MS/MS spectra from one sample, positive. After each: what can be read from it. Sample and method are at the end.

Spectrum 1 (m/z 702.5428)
87.046 4
95.087 7 C7H11+
97.098 3
109.099 3
121.103 4 C9H13+
125.003 5
149.134 3
184.047 5
184.076 100
185.080 4
225.041 2
226.041 3
279.260 2
283.030 2
299.059 6
305.289 3
308.292 3
313.277 48 C19H37O3+
314.276 7
339.290 33 C21H39O3+
340.295 12
355.074 10
364.265 17
365.265 2
371.102 4
390.279 13 C20H41NO4P+
391.284 6
392.306 3
436.276 5
445.128 3
561.524 30 C37H69O3+
562.521 8 C36H68NO3+
698.943 7
699.465 6
700.483 3
702.543 58 C39H77NO7P+ (precursor)
Annotation?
The ion is C39H77NO7P+. Observed at 9.9 min.

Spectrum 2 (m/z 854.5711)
125.001 4
133.104 1
144.091 1
145.103 2
147.120 2
159.118 1
171.117 1
183.888 1
184.074 100 C5H15NO4P+
185.077 6
203.065 1
203.135 1
208.000 3
239.244 2
264.269 1
294.990 1
305.977 2
361.280 1
385.226 1
435.349 1
465.239 2
476.299 1
599.518 2
600.500 1
602.244 1
652.556 1
671.500 4
672.507 4
673.525 4
674.510 1
771.489 1
835.525 1
850.572 1
851.535 6
852.572 3
854.576 23
What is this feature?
phosphatidylcholine; PC 42:10; C50H80NO8P; [M+H]+. Observed at 10.2 min.

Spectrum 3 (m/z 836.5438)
85.100 1
95.085 1
117.074 1
119.087 1
125.000 1
131.086 1
145.100 2
157.103 1
159.118 2
171.117 1
184.075 29
185.078 3
201.164 1
267.268 3
341.307 6 C21H41O3+
342.316 1
354.300 2
385.272 2
398.271 3
399.277 1
421.271 1
526.313 1
651.536 100
652.539 43
653.544 13
654.549 4
655.568 6
656.568 2
834.500 2
834.602 16
836.544 41 C46H79NO10P+ (precursor)
Which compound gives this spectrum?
[M+H]+ of PS 40:6, C46H78NO10P (rule-based lipid annotation). Sum composition; the individual chains are not resolved. Observed at 9.8 min.

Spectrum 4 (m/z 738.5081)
95.086 2
107.087 3
117.099 2
119.084 2
125.000 7 C2H6O4P+
135.119 3
149.134 3
175.152 2
184.076 100
185.078 20
203.182 3
237.225 4 C16H29O+
264.273 3
274.095 3
280.264 2
292.102 3
311.212 2
311.258 21 C19H35O3+
312.263 7
313.274 3
330.280 4
452.279 2
551.504 12 C35H67O4+
552.514 4
553.516 3
597.412 4
597.489 68
598.495 34
599.490 5
679.503 2
734.573 12
735.454 7
735.570 27
736.461 3
736.574 9
738.506 42 C41H73NO8P+ (precursor)
Annotation?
The ion is C41H73NO8P+. Observed at 10.0 min.

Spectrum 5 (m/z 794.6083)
93.075 1
98.986 1
125.001 4 C2H6O4P+
184.013 2
184.075 100 C5H15NO4P+
185.079 11
186.079 5
247.243 1
325.322 1
339.292 3
605.552 10 C39H73O4+
606.556 8
607.555 1
649.531 2
650.528 4
651.535 4
652.555 1
653.553 5
655.575 6 C43H75O4+
656.585 2
657.571 2
673.512 1
725.557 2
726.561 1
752.497 2
780.550 2
790.551 3
790.629 5
791.541 3
791.579 4
791.623 5
791.685 2
792.512 2
792.560 3
792.638 3
794.614 23 C46H85NO7P+ (precursor)
Best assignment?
[M+H]+ of PC O-38:5, C46H84NO7P (rule-based lipid annotation). Observed at 10.6 min.

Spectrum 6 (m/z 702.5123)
86.095 1
125.000 5 C2H6O4P+
126.048 1
147.122 1
168.056 1
184.075 100
185.076 2
264.275 2
282.284 2
313.279 4
314.280 1
339.292 5 C21H39O3+
340.298 1
392.294 1
438.295 1
465.212 1
492.316 1
519.510 1
538.880 1
546.712 1
561.519 2
562.525 1
652.727 1
675.947 1
698.458 1
698.837 1
698.954 15
699.383 2
699.404 2
699.458 9
699.963 4
702.513 29 C38H73NO8P+ (precursor)
Identity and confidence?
Level 3: PC 30:2 | C38H72NO8P | [M+H]+. Observed at 9.7 min.

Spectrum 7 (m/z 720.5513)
87.044 1
97.103 1
109.098 1
117.096 1
123.114 2
125.001 5 C2H6O4P+
165.154 1
167.179 2
177.119 1
184.075 100 C5H15NO4P+
185.076 1
239.233 2
258.164 1
280.260 2
282.276 1
308.308 1
313.280 3
341.310 2
342.298 2
400.407 1
454.304 1
467.107 1
481.335 1
549.486 1
577.400 2
577.520 38 C37H69O4+
578.446 1
578.526 19
579.521 2
654.455 1
695.993 1
696.830 1
716.587 2
717.539 1
718.534 12
720.555 31 C39H79NO8P+ (precursor)
Which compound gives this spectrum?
Lipid: PC 31:0 (C39H78NO8P, [M+H]+). Observed at 9.5 min.

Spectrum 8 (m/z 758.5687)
86.097 1
87.046 1
125.001 3
184.075 100 C5H15NO4P+
185.078 4
577.526 4 C37H69O4+
578.527 1
733.494 2
754.547 1
755.013 1
755.537 4
756.495 15
756.995 11
758.572 9 C42H81NO8P+ (precursor)
Best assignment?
Fragments are those of a phosphatidylcholine. Mass fits PC 34:2, C42H80NO8P, as [M+H]+. Only the total of carbons and double bonds is known. Observed at 10.2 min.

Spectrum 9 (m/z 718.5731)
86.095 2
94.072 1
124.972 1
125.002 4 C2H6O4P+
127.006 1
162.918 1
184.074 100 C5H15NO4P+
184.155 1
185.079 2
186.086 1
187.079 1
196.188 2
204.136 1
258.166 1
264.277 2
313.270 2
320.266 1
339.288 1
551.508 3
573.497 1
574.493 6
575.496 2
577.520 12 C37H69O4+
578.522 4
656.267 1
679.540 1
706.470 1
715.517 4
716.513 1
718.572 27 C40H81NO7P+ (precursor)
Annotation?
ether phosphatidylcholine; PC O-32:1; C40H80NO7P; [M+H]+. Observed at 10.2 min.

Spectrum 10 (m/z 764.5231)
86.100 1
95.086 2
107.085 1
117.071 3
121.105 2
125.000 7 C2H6O4P+
129.071 2
135.119 1
137.132 1
146.985 1
171.121 1
173.134 2
184.075 100 C5H15NO4P+
185.079 7
186.079 2
239.236 4
240.246 1
265.263 1
282.281 2
313.278 7
314.277 2
354.282 3
355.286 1
385.280 2
577.520 27 C37H69O4+
578.525 9
579.532 5
623.505 95
624.508 37
625.512 9
626.528 2
760.580 6
761.592 13
762.537 4
762.600 22
764.524 48 C43H75NO8P+ (precursor)
What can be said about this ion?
The ion is C43H75NO8P+. Observed at 10.7 min.

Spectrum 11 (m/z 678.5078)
86.097 2
125.000 3
184.075 100 C5H15NO4P+
185.077 5
313.275 2
676.536 1
678.508 59 C36H73NO8P+ (precursor)
What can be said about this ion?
Lipid: PC 28:0 (C36H72NO8P, [M+H]+). Only the total of carbons and double bonds is known. Observed at 10.0 min.

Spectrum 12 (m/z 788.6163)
125.001 4
184.075 100 C5H15NO4P+
185.077 7
186.079 1
605.550 2
647.507 2
648.510 1
784.585 8
785.591 11
786.600 7
788.617 37 C44H87NO8P+ (precursor)
What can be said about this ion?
[M+H]+ of PC 36:1, C44H86NO8P (rule-based lipid annotation). Sum composition; the individual chains are not resolved. Observed at 10.2 min.

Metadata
Organism: Mus musculus
Instrument: maXis
Material: fetal brain
Treatment: poly I:C, no Streptococcus
Project: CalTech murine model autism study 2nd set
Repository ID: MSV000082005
